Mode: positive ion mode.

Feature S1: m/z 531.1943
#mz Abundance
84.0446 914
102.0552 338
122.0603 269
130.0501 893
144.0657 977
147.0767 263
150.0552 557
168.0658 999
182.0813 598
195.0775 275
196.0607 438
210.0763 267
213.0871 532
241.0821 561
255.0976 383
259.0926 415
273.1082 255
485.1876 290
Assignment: Ion C21H31N4O12+, likely [M+H]+ of C21H30N4O12; structure open. Class: Carboxylic acids and derivatives. Observed at 1.9 min.
Peaks:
  84.0446: C4H6NO+
  102.0552: C4H8NO2+
  122.0603: C7H8NO+
  130.0501: C5H8NO3+
  144.0657: C6H10NO3+
  147.0767: C5H11N2O3+
  150.0552: C8H8NO2+
  168.0658: C8H10NO3+
  182.0813: C9H12NO3+
  195.0775: C9H11N2O3+
  196.0607: C9H10NO4+
  210.0763: C10H12NO4+
  213.0871: C9H13N2O4+
  241.0821: C10H13N2O5+
  255.0976: C11H15N2O5+
  259.0926: C10H15N2O6+
  273.1082: C11H17N2O6+
  485.1876: C20H29N4O10+ (CH2O2 lost)

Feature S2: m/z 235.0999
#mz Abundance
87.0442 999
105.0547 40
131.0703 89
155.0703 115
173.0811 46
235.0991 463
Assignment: Ion C10H19O4S+, likely [M]+ of C10H19O4S; structure open. Observed at 1.3 min.
Possible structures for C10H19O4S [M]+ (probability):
  C[S+](C)CCCC(=O)OCCCC(=O)O (in silico), p=0.15
  other, p=0.85
Peaks:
  87.0442: C4H7O2+
  105.0547: C4H9O3+
  131.0703: C6H11O3+
  155.0703: C8H11O3+ (C2H8OS lost)
  173.0811: C8H13O4+ (C2H6S lost)
  235.0991: precursor

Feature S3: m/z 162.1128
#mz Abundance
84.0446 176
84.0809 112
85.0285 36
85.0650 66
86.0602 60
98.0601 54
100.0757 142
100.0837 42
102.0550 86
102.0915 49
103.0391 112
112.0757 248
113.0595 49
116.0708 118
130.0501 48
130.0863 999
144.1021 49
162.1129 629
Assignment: Composition C7H16NO3+; not identified further. Observed at 0.6 min.
Peaks:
  84.0446: C4H6NO+ (C3H10O2 lost)
  84.0809: C5H10N+ (C2H6O3 lost)
  85.0650: C5H9O+ (C2H7NO2 lost)
  86.0602: C4H8NO+ (C3H8O2 lost)
  98.0601: C5H8NO+ (C2H8O2 lost)
  100.0757: C5H10NO+ (C2H6O2 lost)
  102.0550: C4H8NO2+ (C3H8O lost)
  102.0915: C5H12NO+ (C2H4O2 lost)
  103.0391: C4H7O3+ (C3H9N lost)
  112.0757: C6H10NO+ (CH6O2 lost)
  113.0595: C6H9O2+ (CH7NO lost)
  116.0708: C5H10NO2+ (C2H6O lost)
  130.0863: C6H12NO2+ (CH4O lost)
  144.1021: C7H14NO2+ (H2O lost)
  162.1129: precursor

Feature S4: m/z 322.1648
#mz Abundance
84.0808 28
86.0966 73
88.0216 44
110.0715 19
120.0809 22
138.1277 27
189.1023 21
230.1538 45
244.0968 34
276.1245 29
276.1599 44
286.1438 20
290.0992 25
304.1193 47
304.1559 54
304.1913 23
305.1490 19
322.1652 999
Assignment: Composition C17H24NO5+; not identified further. Observed at 3.3 min.
Peaks:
  84.0808: C5H10N+
  86.0966: C5H12N+
  120.0809: C8H10N+
  138.1277: C9H16N+
  230.1538: C15H20NO+ (C2H4O4 lost)
  244.0968: C14H14NO3+ (C3H10O2 lost)
  276.1599: C16H22NO3+ (CH2O2 lost)
  286.1438: C17H20NO3+ (2 H2O lost)
  322.1652: precursor

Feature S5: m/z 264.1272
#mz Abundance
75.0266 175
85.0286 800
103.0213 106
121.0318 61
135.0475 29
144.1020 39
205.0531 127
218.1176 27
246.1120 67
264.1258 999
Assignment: Composition C11H22NO4S+; not identified further. Class: Fatty Acyls. Observed at 2.1 min.
Peaks:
  75.0266: C3H7S+
  85.0286: C4H5O2+
  103.0213: C4H7OS+
  121.0318: C4H9O2S+
  144.1020: C7H14NO2+
  205.0531: C8H13O4S+ (C3H9N lost)
  264.1258: precursor

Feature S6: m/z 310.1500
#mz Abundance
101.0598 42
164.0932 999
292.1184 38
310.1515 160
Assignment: Composition C13H20N5O4+; not identified further. Observed at 3.1 min.
Peaks:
  101.0598: C5H9O2+
  164.0932: C7H10N5+
  310.1515: precursor

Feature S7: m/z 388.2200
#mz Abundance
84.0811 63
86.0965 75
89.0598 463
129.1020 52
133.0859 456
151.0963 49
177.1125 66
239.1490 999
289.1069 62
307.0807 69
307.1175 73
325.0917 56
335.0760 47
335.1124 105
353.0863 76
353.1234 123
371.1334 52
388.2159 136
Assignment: Ion C15H34NO10+, likely [M+NH4]+ of C15H30O10; structure open. Observed at 2.6 min.
Peaks:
  89.0598: C4H9O2+
  133.0859: C6H13O3+
  151.0963: C6H15O4+
  177.1125: C8H17O4+
  239.1490: C10H23O6+
  388.2159: precursor

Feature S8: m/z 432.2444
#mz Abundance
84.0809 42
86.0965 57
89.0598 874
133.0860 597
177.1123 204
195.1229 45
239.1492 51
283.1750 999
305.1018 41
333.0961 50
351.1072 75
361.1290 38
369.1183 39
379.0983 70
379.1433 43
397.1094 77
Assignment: Ion C17H38NO11+, likely [M+NH4]+ of C17H34O11; structure open. Observed at 2.9 min.
Peaks:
  89.0598: C4H9O2+
  133.0860: C6H13O3+
  177.1123: C8H17O4+
  195.1229: C8H19O5+
  239.1492: C10H23O6+
  283.1750: C12H27O7+

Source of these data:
Source given for the study: environmental samples
Mass spectrometer: Q Exactive
Extract: solid-phase extraction (PPL)
Material: reef seawater dissolved organic matter (PPL extract)
Setting: coral reef, Moorea
Study: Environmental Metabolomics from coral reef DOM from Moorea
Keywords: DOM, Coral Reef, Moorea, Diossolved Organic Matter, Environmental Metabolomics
